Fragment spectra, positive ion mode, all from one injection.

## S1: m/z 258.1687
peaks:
  97.1007: 43  # C7H13+
  99.0800: 143  # C6H11O+
  101.0594: 41  # C5H9O2+
  107.0851: 32  # C8H11+
  111.0437: 57  # C6H7O2+
  111.0802: 34  # C7H11O+
  113.0594: 60  # C6H9O2+
  121.1009: 196  # C9H13+
  122.0960: 34  # C8H12N+
  125.0958: 67  # C8H13O+
  130.0860: 522  # C6H12NO2+
  139.1115: 131  # C9H15O+
  147.1166: 104  # C11H15+
  149.0959: 57  # C10H13O+
  153.0908: 49  # C9H13O2+
  167.1063: 92  # C10H15O2+ (C3H9NO2 lost)
  171.1012: 66  # C9H15O3+ (C4H9NO lost)
  208.1333: 44  # C12H18NO2+ (CH6O2 lost)
  222.1486: 36  # C13H20NO2+ (2 H2O lost)
  226.1434: 38  # C12H20NO3+ (CH4O lost)
  240.1590: 513  # C13H22NO3+ (H2O lost)
  258.1695: 999  # precursor
Annotation?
C13H24NO4+; most likely C13H23NO4 as [M+H]+. No structure assigned. Confidence 0.70. Eluted at 5.7 min.

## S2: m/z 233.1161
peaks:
  95.0486: 50  # C6H7O+
  107.0487: 18
  111.0437: 337  # C6H7O2+
  123.0801: 60  # C8H11O+
  135.0802: 104  # C9H11O+ (C5H6O2 lost)
  149.0593: 164  # C9H9O2+ (C5H8O lost)
  159.0802: 78  # C11H11O+ (C3H6O2 lost)
  161.0956: 38
  163.0753: 27
  173.0955: 31
  175.0749: 37
  177.0905: 58  # C11H13O2+ (C3H4O lost)
  187.0731: 39
  187.1113: 999  # C13H15O+ (CH2O2 lost)
  189.1265: 18
  191.1063: 153  # C12H15O2+ (C2H2O lost)
  203.1061: 20
  205.0855: 58  # C12H13O3+ (C2H4 lost)
  205.1219: 251  # C13H17O2+ (CO lost)
  215.1062: 499  # C14H15O2+ (H2O lost)
  215.1442: 21
  233.1163: 849  # precursor
Which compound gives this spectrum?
C14H17O3+; most likely C14H16O3 as [M+H]+. No structure assigned. Confidence 0.70. Eluted at 5.7 min.

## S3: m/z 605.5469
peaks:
  93.0694: 143  # C7H9+
  95.0850: 999  # C7H11+
  97.1006: 394  # C7H13+
  107.0851: 121  # C8H11+
  109.1009: 693  # C8H13+
  111.1162: 183  # C8H15+
  121.1009: 326  # C9H13+
  123.0413: 70
  123.1164: 292  # C9H15+
  135.1164: 362  # C10H15+
  137.1327: 72  # C10H17+
  149.1322: 175  # C11H17+
  163.1483: 72  # C12H19+
  190.9886: 52
  244.7353: 63
  247.2415: 107  # C18H31+
  265.2520: 90  # C18H33O+
  314.1837: 283
  319.1146: 50
  399.9636: 54
  477.3007: 52
  605.5510: 262  # precursor
Best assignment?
C39H73O4+; most likely C39H74O5 as [M+H-H2O]+. No structure assigned. Confidence 0.91. Eluted at 5.7 min.

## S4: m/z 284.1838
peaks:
  95.0850: 30  # C7H11+
  97.0642: 48  # C6H9O+
  99.0433: 30  # C5H7O2+
  101.0593: 27  # C5H9O2+
  111.0801: 23  # C7H11O+
  114.0909: 25  # C6H12NO+
  121.1009: 31  # C9H13+
  122.0963: 27  # C8H12N+
  123.0801: 66  # C8H11O+
  123.1163: 28  # C9H15+
  126.0909: 42  # C7H12NO+
  130.0859: 34  # C6H12NO2+
  137.0957: 199  # C9H13O+
  152.1066: 41  # C9H14NO+
  169.1217: 25  # C10H17O2+
  170.1173: 32  # C9H16NO2+
  179.1060: 32  # C11H15O2+
  224.1638: 25  # C13H22NO2+ (C2H4O2 lost)
  248.2447: 72
  266.1744: 65  # C15H24NO3+ (H2O lost)
  266.2551: 62
  284.1847: 999  # precursor
Annotation?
The ion is C15H26NO4+. Confidence 0.99. Eluted at 5.9 min.

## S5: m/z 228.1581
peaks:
  95.0850: 465  # C7H11+
  97.0643: 59  # C6H9O+
  101.0592: 91  # C5H9O2+
  102.0905: 64  # C5H12NO+
  109.1008: 260  # C8H13+
  111.0800: 62  # C7H11O+
  113.0595: 56  # C6H9O2+
  113.0957: 494  # C7H13O+
  121.1008: 74  # C9H13+
  123.0800: 222  # C8H11O+
  125.0958: 87  # C8H13O+
  136.1118: 63  # C9H14N+ (C3H8O3 lost)
  137.0959: 163  # C9H13O+ (C3H9NO2 lost)
  141.0907: 180  # C8H13O2+ (C4H9NO lost)
  154.1221: 137  # C9H16NO+ (C3H6O2 lost)
  155.1061: 100  # C9H15O2+ (C3H7NO lost)
  156.1017: 82  # C8H14NO2+ (C4H8O lost)
  168.1377: 55  # C10H18NO+ (C2H4O2 lost)
  186.1482: 63  # C10H20NO2+ (C2H2O lost)
  196.1328: 82  # C11H18NO2+ (CH4O lost)
  210.1481: 145  # C12H20NO2+ (H2O lost)
  228.1592: 999  # precursor
Best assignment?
C12H22NO3+; most likely C12H21NO3 as [M+H]+. No structure assigned. Confidence 0.82. Eluted at 6.2 min.

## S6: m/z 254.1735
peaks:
  99.0800: 62  # C6H11O+
  109.1007: 45  # C8H13+
  121.1007: 34
  135.0801: 64  # C9H11O+
  135.1164: 35
  137.0958: 121  # C9H13O+
  139.0750: 40
  149.0959: 21
  149.1320: 52  # C11H17+
  151.1478: 49  # C11H19+
  163.0752: 27
  167.1425: 36
  177.1268: 119  # C12H17O+ (C2H7NO2 lost)
  180.1014: 181  # C10H14NO2+ (C4H10O lost)
  191.1427: 26
  193.1582: 123  # C13H21O+ (CH3NO2 lost)
  195.1375: 999  # C12H19O2+ (C2H5NO lost)
  219.1374: 66  # C14H19O2+ (H2O + NH3 lost)
  219.2099: 32
  236.1632: 85  # C14H22NO2+ (H2O lost)
  237.1478: 120  # C14H21O3+ (NH3 lost)
  254.1743: 574  # precursor
Which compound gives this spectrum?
The ion is C14H24NO3+. Confidence 0.99. Eluted at 6.4 min.

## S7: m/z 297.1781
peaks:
  95.0848: 20
  102.0909: 420  # C5H12NO+
  111.0440: 44  # C6H7O2+
  112.0388: 133  # C5H6NO2+
  112.0472: 25
  113.0591: 25
  121.1013: 20
  123.1161: 44  # C9H15+
  151.1228: 31
  152.1071: 60  # C9H14NO+
  169.1329: 44  # C9H17N2O+
  177.0877: 178
  195.1126: 117  # C10H15N2O2+
  196.0964: 999  # C10H14NO3+
  208.0964: 40
  209.1145: 70
  210.1215: 24
  253.1904: 501  # C14H25N2O2+ (CO2 lost)
  255.1121: 43
  261.1865: 24
  279.1762: 20
  279.2281: 36
Identity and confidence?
The ion is C15H25N2O4+. Confidence 0.98. Eluted at 6.4 min.

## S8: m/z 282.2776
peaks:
  95.0851: 86  # C7H11+
  97.1008: 120  # C7H13+
  100.0753: 55  # C5H10NO+
  109.1009: 81  # C8H13+
  111.1165: 90  # C8H15+
  113.0594: 138
  114.0911: 108  # C6H12NO+
  121.1010: 89  # C9H13+
  123.1166: 56  # C9H15+
  125.0959: 52  # C8H13O+
  128.1068: 86  # C7H14NO+
  135.1166: 181  # C10H15+
  142.1224: 61  # C8H16NO+
  149.1323: 103  # C11H17+
  154.1224: 60
  156.1381: 51  # C9H18NO+
  163.1479: 89
  177.1635: 48
  247.2416: 352  # C18H31+ (H2O + NH3 lost)
  250.1797: 68
  265.2523: 312  # C18H33O+ (NH3 lost)
  282.2785: 999  # precursor
Which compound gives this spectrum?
FA 18:1 amide, C18H35NO, [M+H]+ (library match). Eluted at 6.6 min.

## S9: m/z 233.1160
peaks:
  107.0489: 11
  111.0437: 30  # C6H7O2+
  135.0802: 56  # C9H11O+ (C5H6O2 lost)
  147.0804: 14
  149.0594: 69  # C9H9O2+ (C5H8O lost)
  149.0959: 14
  159.0802: 101  # C11H11O+ (C3H6O2 lost)
  161.0960: 32  # C11H13O+ (C3H4O2 lost)
  163.0752: 15
  173.0959: 44  # C12H13O+ (C2H4O2 lost)
  175.0750: 27  # C11H11O2+ (C3H6O lost)
  177.0906: 29  # C11H13O2+ (C3H4O lost)
  187.0750: 47  # C12H11O2+ (C2H6O lost)
  187.1113: 220  # C13H15O+ (CH2O2 lost)
  189.1267: 21
  191.1064: 53  # C12H15O2+ (C2H2O lost)
  203.1068: 13
  205.0856: 53  # C12H13O3+ (C2H4 lost)
  205.1219: 116  # C13H17O2+ (CO lost)
  215.1063: 665  # C14H15O2+ (H2O lost)
  215.1457: 15
  233.1167: 999  # precursor
Best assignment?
The ion is C14H17O3+. Confidence 0.99. Eluted at 6.7 min.

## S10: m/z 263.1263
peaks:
  113.0593: 61  # C6H9O2+
  121.0281: 68  # C7H5O2+
  135.0802: 30
  147.0802: 15
  149.0594: 999  # C9H9O2+
  149.0986: 16
  161.0958: 27
  173.0958: 30
  175.1114: 60  # C12H15O+ (C3H4O3 lost)
  177.0907: 57  # C11H13O2+ (C4H6O2 lost)
  179.1063: 31
  189.0907: 242  # C12H13O2+ (C3H6O2 lost)
  189.1270: 108  # C13H17O+ (C2H2O3 lost)
  201.1271: 149  # C14H17O+ (CH2O3 lost)
  203.1063: 39
  217.1219: 148  # C14H17O2+ (CH2O2 lost)
  217.1583: 75
  227.1429: 39
  235.1324: 79  # C14H19O3+ (CO lost)
  245.1168: 42  # C15H17O3+ (H2O lost)
  245.1531: 119
  263.1270: 128  # precursor
Which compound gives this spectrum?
The ion is C15H19O4+. Confidence 1.00. Eluted at 6.8 min.

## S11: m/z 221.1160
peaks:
  107.0487: 14
  118.9835: 13
  121.0280: 37
  121.0644: 33
  135.0802: 31
  147.0802: 22
  149.0594: 999  # C9H9O2+ (C4H8O lost)
  149.0964: 33
  151.0751: 33
  161.0957: 15
  163.1115: 22
  165.0542: 26
  165.0907: 23
  175.0752: 21
  175.1115: 68  # C12H15O+ (CH2O2 lost)
  177.0905: 18
  179.0701: 22
  179.1063: 26
  193.0856: 180  # C11H13O3+ (C2H4 lost)
  203.1064: 176  # C13H15O2+ (H2O lost)
  203.1426: 19
  221.1167: 548  # precursor
Annotation?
C13H17O3+; most likely C13H16O3 as [M+H]+. No structure assigned. Confidence 0.85. Eluted at 6.9 min.

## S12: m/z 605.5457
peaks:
  93.0695: 24  # C7H9+
  95.0850: 272  # C7H11+
  97.1006: 161  # C7H13+
  107.0853: 46  # C8H11+
  109.1008: 200  # C8H13+
  111.1162: 89  # C8H15+
  121.1008: 129  # C9H13+
  123.1165: 104  # C9H15+
  125.1323: 19  # C9H17+
  135.1166: 124  # C10H15+
  137.1320: 57  # C10H17+
  149.1324: 63  # C11H17+
  151.1478: 42  # C11H19+
  153.1276: 21  # C10H17O+
  163.1478: 21  # C12H19+
  164.9154: 18
  165.1633: 29  # C12H21+
  247.2407: 56  # C18H31+
  265.2519: 157  # C18H33O+
  267.2683: 38  # C18H35O+
  574.2354: 17
  605.5486: 999  # precursor
Which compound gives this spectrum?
C39H73O4+; most likely C39H74O5 as [M+H-H2O]+. No structure assigned. Confidence 0.93. Eluted at 8.6 min.

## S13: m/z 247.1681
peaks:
  97.1008: 43  # C7H13+
  107.0487: 27
  125.0958: 61  # C8H13O+
  135.0802: 82  # C9H11O+
  149.0594: 124  # C9H9O2+ (C7H14 lost)
  149.0959: 52  # C10H13O+ (C6H10O lost)
  159.0800: 21
  161.0958: 25
  163.0750: 48  # C10H11O2+ (C6H12 lost)
  163.1115: 224  # C11H15O+ (C5H8O lost)
  173.0958: 112  # C12H13O+ (C4H10O lost)
  175.1114: 28
  177.0907: 61  # C11H13O2+ (C5H10 lost)
  187.1115: 26
  189.1271: 35
  191.1064: 999  # C12H15O2+ (C4H8 lost)
  201.1271: 246  # C14H17O+ (C2H6O lost)
  203.1426: 24
  219.1376: 66  # C14H19O2+ (C2H4 lost)
  229.1220: 88
  229.1583: 84  # C16H21O+ (H2O lost)
  247.1684: 566  # precursor
Best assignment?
The ion is C16H23O2+. Confidence 1.00. Eluted at 8.7 min.

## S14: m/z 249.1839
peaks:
  107.0488: 27  # C7H7O+
  109.1009: 65  # C8H13+
  123.0803: 16  # C8H11O+
  127.0751: 74  # C7H11O2+
  135.0803: 280  # C9H11O+
  147.0803: 42  # C10H11O+
  149.0595: 50  # C9H9O2+
  149.0959: 120  # C10H13O+
  151.0752: 136  # C9H11O2+ (C7H14 lost)
  161.0959: 40  # C11H13O+ (C5H12O lost)
  163.1115: 47  # C11H15O+ (C5H10O lost)
  165.0908: 34  # C10H13O2+ (C6H12 lost)
  175.1115: 231  # C12H15O+ (C4H10O lost)
  177.1272: 28  # C12H17O+ (C4H8O lost)
  179.0701: 18
  179.1064: 43  # C11H15O2+ (C5H10 lost)
  189.1272: 44  # C13H17O+ (C3H8O lost)
  193.1222: 126  # C12H17O2+ (C4H8 lost)
  203.1429: 19  # C14H19O+ (C2H6O lost)
  231.1379: 35
  231.1741: 92  # C16H23O+ (H2O lost)
  249.1844: 999  # precursor
What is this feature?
The ion is C16H25O2+. Confidence 1.00. Eluted at 8.8 min.

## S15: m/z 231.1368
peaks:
  109.0282: 17  # C6H5O2+
  109.0645: 13  # C7H9O+
  109.1008: 11  # C8H13+
  133.0644: 7  # C9H9O+ (C6H10O lost)
  135.0802: 31  # C9H11O+ (C6H8O lost)
  147.0803: 14  # C10H11O+ (C5H8O lost)
  149.0595: 16  # C9H9O2+ (C6H10 lost)
  149.0958: 13  # C10H13O+ (C5H6O lost)
  161.0958: 28  # C11H13O+ (C4H6O lost)
  175.0753: 12  # C11H11O2+ (C4H8 lost)
  175.1114: 63  # C12H15O+ (C3H4O lost)
  185.1319: 11  # C14H17+ (CH2O2 lost)
  187.1116: 6  # C13H15O+ (C2H4O lost)
  189.0907: 7  # C12H13O2+ (C3H6 lost)
  189.1271: 32  # C13H17O+ (C2H2O lost)
  202.0873: 5
  202.1308: 6
  203.1065: 33  # C13H15O2+ (C2H4 lost)
  203.1427: 129  # C14H19O+ (CO lost)
  213.1271: 6  # C15H17O+ (H2O lost)
  231.1376: 999  # precursor
Identity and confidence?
The ion is C15H19O2+. Confidence 1.00. Eluted at 9.1 min.

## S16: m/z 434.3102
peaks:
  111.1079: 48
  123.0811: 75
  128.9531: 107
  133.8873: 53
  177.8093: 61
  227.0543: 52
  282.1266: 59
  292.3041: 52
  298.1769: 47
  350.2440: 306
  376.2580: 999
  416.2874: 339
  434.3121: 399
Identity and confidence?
No confident match or formula. Eluted at 9.2 min.

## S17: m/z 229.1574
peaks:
  107.0854: 6
  135.0800: 13  # C9H11O+ (C7H10 lost)
  145.0647: 19  # C10H9O+ (C6H12 lost)
  159.0802: 72  # C11H11O+ (C5H10 lost)
  172.0876: 7
  173.0957: 138  # C12H13O+ (C4H8 lost)
  173.1305: 5
  187.1113: 133  # C13H15O+ (C3H6 lost)
  200.1192: 48  # C14H16O+•
  201.1271: 198  # C14H17O+ (C2H4 lost)
  214.1344: 8
  229.1581: 999  # precursor
What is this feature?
The ion is C16H21O+. Confidence 0.99. Eluted at 9.5 min.

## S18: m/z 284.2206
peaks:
  95.0852: 51  # C7H11+
  109.1008: 99  # C8H13+
  113.0594: 116  # C6H9O2+
  119.0850: 44  # C9H11+
  121.1010: 61  # C9H13+
  123.1166: 44  # C9H15+
  133.1008: 52  # C10H13+
  135.1166: 97  # C10H15+
  137.0959: 87  # C9H13O+
  137.1323: 107  # C10H17+
  155.1064: 173  # C9H15O2+
  162.0628: 36
  165.1635: 43  # C12H21+
  175.1479: 255  # C13H19+
  192.1741: 115  # C13H22N+ (C3H8O3 lost)
  193.1584: 160  # C13H21O+ (C3H9NO2 lost)
  220.1691: 231  # C14H22NO+ (C2H8O2 lost)
  248.2448: 40
  252.1953: 738  # C15H26NO2+ (CH4O lost)
  266.1250: 98
  266.2552: 51
  284.2214: 999  # precursor
What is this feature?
The ion is C16H30NO3+. Confidence 0.97. Eluted at 9.5 min.

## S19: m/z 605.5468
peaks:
  93.0698: 37  # C7H9+
  95.0850: 383  # C7H11+
  97.1006: 258  # C7H13+
  107.0854: 46  # C8H11+
  109.1007: 308  # C8H13+
  111.1164: 137  # C8H15+
  116.9682: 23
  121.1008: 150  # C9H13+
  123.1165: 135  # C9H15+
  128.9528: 36
  135.1165: 195  # C10H15+
  137.1322: 44  # C10H17+
  149.1324: 99  # C11H17+
  151.1478: 54  # C11H19+
  163.1473: 43  # C12H19+
  165.1620: 47
  195.0352: 62
  247.2406: 67  # C18H31+
  265.2518: 211  # C18H33O+
  267.2667: 77  # C18H35O+
  392.4821: 22
  605.5486: 999  # precursor
Which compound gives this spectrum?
C39H73O4+; most likely C39H74O5 as [M+H-H2O]+. No structure assigned. Confidence 0.93. Eluted at 9.5 min.

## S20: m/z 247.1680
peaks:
  107.0488: 25  # C7H7O+
  135.0803: 141  # C9H11O+
  147.0802: 26  # C10H11O+
  149.0594: 197  # C9H9O2+ (C7H14 lost)
  149.0959: 80  # C10H13O+ (C6H10O lost)
  161.0960: 31  # C11H13O+ (C5H10O lost)
  163.0751: 50  # C10H11O2+ (C6H12 lost)
  163.1114: 48  # C11H15O+ (C5H8O lost)
  173.0958: 25  # C12H13O+ (C4H10O lost)
  175.1114: 42  # C12H15O+ (C4H8O lost)
  177.0907: 80  # C11H13O2+ (C5H10 lost)
  179.0700: 24
  187.1115: 42  # C13H15O+ (C3H8O lost)
  189.1270: 83  # C13H17O+ (C3H6O lost)
  191.1064: 231  # C12H15O2+ (C4H8 lost)
  191.1430: 37  # C13H19O+ (C3H4O lost)
  201.1272: 58  # C14H17O+ (C2H6O lost)
  205.1222: 27  # C13H17O2+ (C3H6 lost)
  219.1375: 28  # C14H19O2+ (C2H4 lost)
  219.1741: 47  # C15H23O+ (CO lost)
  229.1583: 138  # C16H21O+ (H2O lost)
  247.1685: 999  # precursor
What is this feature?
The ion is C16H23O2+. Confidence 1.00. Eluted at 9.7 min.

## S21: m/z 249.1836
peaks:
  107.0488: 20  # C7H7O+
  109.1008: 70  # C8H13+
  123.0802: 16  # C8H11O+
  133.0646: 29  # C9H9O+
  135.0802: 194  # C9H11O+
  147.0803: 42  # C10H11O+
  149.0594: 46  # C9H9O2+
  149.0959: 107  # C10H13O+
  151.0751: 181  # C9H11O2+ (C7H14 lost)
  161.0958: 51  # C11H13O+ (C5H12O lost)
  163.1113: 34  # C11H15O+ (C5H10O lost)
  165.0906: 53  # C10H13O2+ (C6H12 lost)
  175.1115: 136  # C12H15O+ (C4H10O lost)
  177.1271: 47  # C12H17O+ (C4H8O lost)
  179.1064: 274  # C11H15O2+ (C5H10 lost)
  189.1271: 59  # C13H17O+ (C3H8O lost)
  193.1221: 36  # C12H17O2+ (C4H8 lost)
  203.1429: 25  # C14H19O+ (C2H6O lost)
  217.1222: 17
  231.1376: 26
  231.1741: 130  # C16H23O+ (H2O lost)
  249.1843: 999  # precursor
Best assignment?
C16H25O2+; most likely C16H24O2 as [M+H]+. No structure assigned. Confidence 0.97. Eluted at 9.8 min.

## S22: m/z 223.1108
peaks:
  91.0537: 23  # C7H7+
  105.0330: 211  # C7H5O+
  109.1004: 9
  117.0695: 40  # C9H9+
  121.1008: 8
  145.0645: 395  # C10H9O+ (C6H6 lost)
  163.1479: 10
  164.9573: 34
  165.1269: 13
  166.0576: 17
  177.1635: 9
  181.1002: 6
  194.1039: 8
  194.1252: 21
  195.1184: 9
  204.0914: 10
  205.1006: 240  # C16H13+ (H2O lost)
  205.1218: 7
  205.1579: 13
  205.1938: 12
  207.0317: 32
  223.1110: 999  # precursor
Which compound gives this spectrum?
C16H15O+; most likely C16H14O as [M+H]+. No structure assigned. Confidence 0.91. Eluted at 10.0 min.
Candidates for C16H14O [M+H]+, with the chance of each: Dypnone, CC(=CC(=O)c1ccccc1)c1ccccc1 (0.27); 2-methyl-1,3-diphenylprop-2-en-1-one, CC(=Cc1ccccc1)C(=O)c1ccccc1 (0.04); something else (0.69)

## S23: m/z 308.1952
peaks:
  93.0696: 10
  102.0909: 82  # C5H12NO+
  121.1006: 11
  123.0551: 40  # C6H7N2O+
  123.0793: 10
  123.1168: 11
  124.0397: 14
  128.9524: 13
  135.1172: 15
  140.1429: 17
  154.1218: 15
  207.1123: 999  # C11H15N2O2+
  224.1388: 699  # C11H18N3O2+ (C5H8O lost)
  224.9793: 27
  225.1231: 27
  234.1238: 25
  266.9884: 24
  281.1162: 41
  290.1886: 54
  291.1699: 30
  308.1967: 755  # precursor
Which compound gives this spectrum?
The ion is C16H26N3O3+. Confidence 1.00. Eluted at 10.2 min.

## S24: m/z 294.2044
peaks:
  95.0847: 99  # C7H11+
  107.0847: 125  # C8H11+
  109.1008: 149  # C8H13+
  119.0850: 124  # C9H11+
  123.1160: 154  # C9H15+
  128.9534: 158
  133.1001: 74  # C10H13+
  137.0952: 103  # C9H13O+
  147.1169: 65  # C11H15+
  149.0598: 98  # C9H9O2+
  163.1479: 108  # C12H19+
  189.1640: 129  # C14H21+
  190.1221: 78  # C12H16NO+
  191.1309: 123  # C12H17NO+•
  220.1320: 71  # C13H18NO2+ (C4H10O lost)
  221.1170: 103  # C13H17O3+ (C4H11N lost)
  222.1429: 67
  234.1459: 99
  276.1952: 185  # C17H26NO2+ (H2O lost)
  276.2326: 99
  277.2182: 103
  294.2066: 999  # precursor
What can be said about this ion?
The ion is C17H28NO3+. Confidence 0.98. Eluted at 10.4 min.

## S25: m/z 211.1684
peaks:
  91.0537: 116  # C7H7+
  95.0851: 126  # C7H11+
  97.1007: 65  # C7H13+
  99.0801: 17  # C6H11O+
  105.0695: 14  # C8H9+
  109.0645: 21  # C7H9O+
  109.1008: 141  # C8H13+
  111.1165: 19  # C8H15+
  113.0594: 14  # C6H9O2+ (C7H14 lost)
  123.0802: 158  # C8H11O+ (C5H12O lost)
  123.1165: 68  # C9H15+ (C4H8O2 lost)
  127.0750: 70  # C7H11O2+ (C6H12 lost)
  137.0958: 43  # C9H13O+ (C4H10O lost)
  140.0826: 8
  141.0908: 152  # C8H13O2+ (C5H10 lost)
  151.1117: 20  # C10H15O+ (C3H8O lost)
  151.1479: 9  # C11H19+ (C2H4O2 lost)
  155.1064: 26  # C9H15O2+ (C4H8 lost)
  165.1635: 204  # C12H21+ (CH2O2 lost)
  193.1012: 9
  193.1584: 34  # C13H21O+ (H2O lost)
  211.1688: 999  # precursor
Annotation?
C13H23O2+; most likely C13H22O2 as [M+H]+. No structure assigned. Confidence 0.97. Eluted at 10.4 min.
Candidates for C13H22O2 [M+H]+, with the chance of each: 2-heptyl-3,4-dimethyl-2H-furan-5-one, CCCCCCCC1OC(=O)C(C)=C1C (0.18); 5-methyl-3-(5-methylheptyl)furan-2(5H)-one, CCC(C)CCCCC1=CC(C)OC1=O (0.07); something else (0.75)

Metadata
Organism: Homo sapiens
Mass spectrometer: LTQ Orbitrap Velos
Study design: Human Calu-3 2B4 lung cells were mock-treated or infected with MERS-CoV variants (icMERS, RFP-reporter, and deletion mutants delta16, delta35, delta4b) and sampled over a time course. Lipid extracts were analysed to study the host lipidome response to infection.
Treatment: MERS-CoV delta35 mutant infection
Material: Calu-3 2B4 cells
Method: lipidomics, positive mode
Time: 0 hours
Title: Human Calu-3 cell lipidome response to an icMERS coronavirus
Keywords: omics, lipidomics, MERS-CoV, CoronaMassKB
